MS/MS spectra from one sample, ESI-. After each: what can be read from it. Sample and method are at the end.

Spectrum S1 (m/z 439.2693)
59.0137/71 [C2H3O2-]
319.1666/3
361.2378/4 [C22H33O4- loss of C2H6O3]
377.2308/10
379.2478/37 [C22H35O5- loss of C2H4O2]
421.2583/13 [C24H37O6- loss of H2O]
439.2698/100 [C24H39O7- (precursor)]
Interpretation: Composition C24H39O7-; not identified further. Confidence 0.99. Observed at 232 s. CE 30.

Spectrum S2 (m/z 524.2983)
78.9589/11 [O3P-]
152.9954/100 [C3H6O5P-]
171.0061/4 [C3H8O6P-]
437.2663/50 [C21H42O7P- loss of C3H5NO2]
Interpretation: [M-H]- of LPS 18:0, C24H48NO9P; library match, given at the level the spectrum supports. Branching and the place of the chain on the backbone are not determined. Observed at 232 s. CE 30.

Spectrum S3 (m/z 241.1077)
57.0345/6 [C3H5O-]
59.0137/100 [C2H3O2-]
137.0966/6 [C9H13O-]
179.1074/8 [C11H15O2- loss of CH2O3]
181.0866/34 [C10H13O3- loss of C2H4O2]
197.1178/35 [C11H17O3- loss of CO2]
241.1082/9 [C12H17O5- (precursor)]
Interpretation: Composition C12H17O5-; not identified further. Confidence 1.00. Observed at 233 s. CE 30.

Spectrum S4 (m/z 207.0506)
59.0140/16 [C2H3O2-]
59.9328/5
73.0295/43 [C3H5O2-]
79.9574/21
80.9651/12
101.9418/5
119.0502/41
133.0508/11 [C5H9O4- loss of C2H2O3]
161.0454/100 [C6H9O5- loss of CH2O2]
163.0399/12
168.0159/12
199.0085/8
Interpretation: Composition C7H11O7-; not identified further. Confidence 1.00. Observed at 234 s. CE 30.

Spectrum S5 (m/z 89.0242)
41.0033/2 [C2HO- loss of CH4O2]
43.0189/16 [C2H3O- loss of CH2O2]
59.0137/4 [C2H3O2- loss of CH2O]
71.0139/1 [C3H3O2- loss of H2O]
87.0084/1
89.0242/100 [C3H5O3- (precursor)]
Interpretation: Composition C3H5O3-; not identified further. Confidence 1.00. Observed at 234 s. CE 30.

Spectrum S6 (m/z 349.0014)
124.0071/29
269.0449/100 [C15H9O5- loss of SO3]
349.0009/11 [C15H9O8S- (precursor)]
Interpretation: Ion C15H9O8S-, likely [M-H]- of C15H10O8S; structure open. Confidence 0.92. Observed at 235 s. CE 30.

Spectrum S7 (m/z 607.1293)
83.0137/6 [C4H3O2-]
85.0293/41 [C4H5O2-]
99.0450/16 [C5H7O2-]
111.0085/32 [C5H3O3-]
127.0398/21 [C6H7O3-]
129.0191/31 [C5H5O4-]
134.0371/4
149.0605/4 [C9H9O2-]
153.0554/11 [C8H9O3-]
171.0295/9 [C7H7O5-]
175.0398/6 [C10H7O3-]
182.0216/4
193.0503/55 [C10H9O4-]
197.0451/100 [C9H9O5-]
237.0762/7 [C12H13O5-]
265.0712/14 [C13H13O6-]
Interpretation: Ion C27H27O16-, likely [M-H]- of C27H28O16; structure open. Confidence 0.99. Observed at 235 s. CE 30.

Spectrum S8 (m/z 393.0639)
123.0449/10 [C7H7O2-]
313.1076/88 [C18H17O5- loss of SO3]
393.0637/100 [C18H17O8S- (precursor)]
Interpretation: Ion C18H17O8S-, likely [M-H]- of C18H18O8S; structure open. Confidence 0.99. Observed at 235 s. CE 30.

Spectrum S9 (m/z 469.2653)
114.0558/63 [C5H8NO2-]
115.0510/75 [C4H7N2O2-]
127.0511/10 [C5H7N2O2-]
140.0713/6 [C7H10NO2-]
145.0615/100 [C5H9N2O3-]
221.1656/8 [C13H21N2O-]
227.1392/6 [C11H19N2O3-]
280.2025/12 [C15H26N3O2-]
324.1920/5 [C16H26N3O4-]
353.2549/7 [C18H33N4O3-]
354.2031/6 [C17H28N3O5-]
395.2653/23 [C20H35N4O4- loss of C2H2O3]
423.2743/25
439.2549/25 [C21H35N4O6- loss of CH2O]
451.2552/7 [C22H35N4O6- loss of H2O]
469.2663/72 [C22H37N4O7- (precursor)]
Interpretation: Ion C22H37N4O7-, likely [M-H]- of C22H38N4O7; structure open. Confidence 0.99. Observed at 235 s. CE 30.

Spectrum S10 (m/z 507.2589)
57.0345/5 [C3H5O-]
85.0293/71 [C4H5O2-]
87.0086/10 [C3H3O3-]
95.0136/6 [C5H3O2-]
113.0242/100 [C5H5O3-]
129.0191/16 [C5H5O4-]
157.0139/19 [C6H5O5-]
507.2584/53 [C27H39O9- (precursor)]
Interpretation: Ion C27H39O9-, likely [M-H]- of C27H40O9; structure open. Confidence 0.84. Observed at 236 s. CE 30.

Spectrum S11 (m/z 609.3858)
85.0294/10 [C4H5O2-]
111.0086/6 [C5H3O3-]
127.0401/4 [C6H7O3-]
129.0191/6 [C5H5O4-]
152.9958/5
193.0504/7 [C10H9O4-]
197.0455/15
198.0489/7
199.0500/4
462.1716/8
521.3577/4 [C29H49N2O6- loss of C2H4N2O2]
530.2783/18
563.3804/100 [C30H51N4O6- loss of CH2O2]
564.3806/8
Interpretation: Composition C31H53N4O8-; not identified further. Likely class: Steroids and steroid derivatives. Another ion of the same compound would help confirm this. Confidence 0.97. Observed at 236 s. CE 30.

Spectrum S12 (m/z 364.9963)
285.0395/100 [C15H9O6- loss of SO3]
285.0727/5
Interpretation: Ion C15H9O9S-, likely [M-H]- of C15H10O9S; structure open. Confidence 0.95. Observed at 236 s. CE 30.
Ranked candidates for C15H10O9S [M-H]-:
- Luteolin 7-sulfate, O=c1cc(-c2ccc(O)c(O)c2)oc2cc(OS(=O)(=O)O)cc(O)c12 0.13
- not listed 0.87

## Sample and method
Species: Mus musculus
Mass spectrometer: Thermo Orbitrap Exploris 120
Time: 8 weeks
Material: ileal contents
Treatment: sodium fluoride (gavage)
Dose: 24 mg/kg
Extract: 80% methanol-water
Strain: C57BL/6J
Study: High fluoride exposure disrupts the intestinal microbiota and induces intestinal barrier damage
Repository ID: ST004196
